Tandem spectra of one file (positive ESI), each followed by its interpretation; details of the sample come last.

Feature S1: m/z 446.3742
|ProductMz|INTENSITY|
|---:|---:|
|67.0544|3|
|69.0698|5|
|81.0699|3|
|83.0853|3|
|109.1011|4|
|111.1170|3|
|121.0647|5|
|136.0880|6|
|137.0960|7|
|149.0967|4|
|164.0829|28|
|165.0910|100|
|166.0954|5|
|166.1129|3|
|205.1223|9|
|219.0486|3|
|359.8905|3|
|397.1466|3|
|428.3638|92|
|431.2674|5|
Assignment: Formula only (level 4): C27H47N3O2, [M+H]+. RT = 9.1 min.
Fragment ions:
  m/z 428.3638 C27H46N3O+ (H2O lost)
  m/z 205.1223 C13H17O2+
  m/z 165.0910 C10H13O2+
  m/z 149.0967 C10H13O+
  m/z 137.0960 C9H13O+
  m/z 121.0647 C8H9O+
  m/z 109.1011 C8H13+
  m/z 69.0698 C5H9+

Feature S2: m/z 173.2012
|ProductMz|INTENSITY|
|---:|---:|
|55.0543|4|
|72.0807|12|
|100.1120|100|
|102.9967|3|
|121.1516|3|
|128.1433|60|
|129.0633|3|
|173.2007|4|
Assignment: Ion C10H25N2+, likely [M+H]+ of C10H24N2; structure open. (p = 0.98). RT = 9.8 min.
Fragment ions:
  m/z 173.2007 C10H25N2+ precursor
  m/z 128.1433 C8H18N+ (C2H7N lost)
  m/z 100.1120 C6H14N+ (C4H11N lost)
  m/z 72.0807 C4H10N+ (C6H15N lost)

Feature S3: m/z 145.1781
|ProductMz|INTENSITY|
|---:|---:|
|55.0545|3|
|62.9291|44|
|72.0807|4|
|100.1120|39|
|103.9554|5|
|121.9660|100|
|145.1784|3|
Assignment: Unassigned. RT = 9.7 min

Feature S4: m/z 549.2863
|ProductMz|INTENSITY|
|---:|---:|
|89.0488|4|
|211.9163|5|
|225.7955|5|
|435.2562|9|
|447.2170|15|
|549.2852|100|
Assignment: No confident match or formula. RT = 9.2 min

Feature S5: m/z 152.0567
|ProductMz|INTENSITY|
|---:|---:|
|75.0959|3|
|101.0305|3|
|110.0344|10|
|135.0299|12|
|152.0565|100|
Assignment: Ion formula C5H6N5O+; adduct and structure open. (p = 1.00). RT = 9.3 min.
Fragment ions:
  m/z 152.0565 C5H6N5O+ precursor
  m/z 135.0299 C5H3N4O+ (NH3 lost)
  m/z 110.0344 C4H4N3O+ (CH2N2 lost)

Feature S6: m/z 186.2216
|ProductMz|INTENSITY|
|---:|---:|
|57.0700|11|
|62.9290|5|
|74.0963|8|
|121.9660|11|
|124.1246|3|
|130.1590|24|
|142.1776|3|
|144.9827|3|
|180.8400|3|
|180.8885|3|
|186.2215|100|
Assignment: Ion formula C12H28N+; adduct and structure open. Likely class: Organonitrogen compounds. (p = 1.00). RT = 9.9 min.
Fragment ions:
  m/z 186.2215 C12H28N+ precursor
  m/z 130.1590 C8H20N+ (C4H8 lost)
  m/z 74.0963 C4H12N+ (C8H16 lost)
  m/z 57.0700 C4H9+ (C8H19N lost)

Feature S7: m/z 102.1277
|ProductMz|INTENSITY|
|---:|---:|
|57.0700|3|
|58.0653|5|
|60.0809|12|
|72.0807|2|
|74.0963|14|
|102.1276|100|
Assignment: Ion formula C6H16N+; adduct and structure open. (p = 1.00). RT = 9.6 min.
Fragment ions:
  m/z 102.1276 C6H16N+ precursor
  m/z 74.0963 C4H12N+ (C2H4 lost)
  m/z 72.0807 C4H10N+ (C2H6 lost)
  m/z 60.0809 C3H10N+ (C3H6 lost)
  m/z 58.0653 C3H8N+ (C3H8 lost)
  m/z 57.0700 C4H9+ (C2H7N lost)

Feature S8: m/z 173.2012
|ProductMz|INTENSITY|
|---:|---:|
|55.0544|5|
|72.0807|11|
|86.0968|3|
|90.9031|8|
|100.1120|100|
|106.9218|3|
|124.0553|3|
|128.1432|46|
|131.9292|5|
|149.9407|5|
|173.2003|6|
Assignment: Ion C10H25N2+, likely [M+H]+ of C10H24N2; structure open. (p = 0.98). RT = 9.4 min.
Fragment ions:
  m/z 173.2003 C10H25N2+ precursor
  m/z 128.1432 C8H18N+ (C2H7N lost)
  m/z 100.1120 C6H14N+ (C4H11N lost)
  m/z 72.0807 C4H10N+ (C6H15N lost)
  m/z 55.0544 C4H7+ (C6H18N2 lost)

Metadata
Organism or sample type: Mus musculus
MS platform: Q Exactive
Sample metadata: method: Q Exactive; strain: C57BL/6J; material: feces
Title: Hyperglycemic Gut Antibiotic Resilience
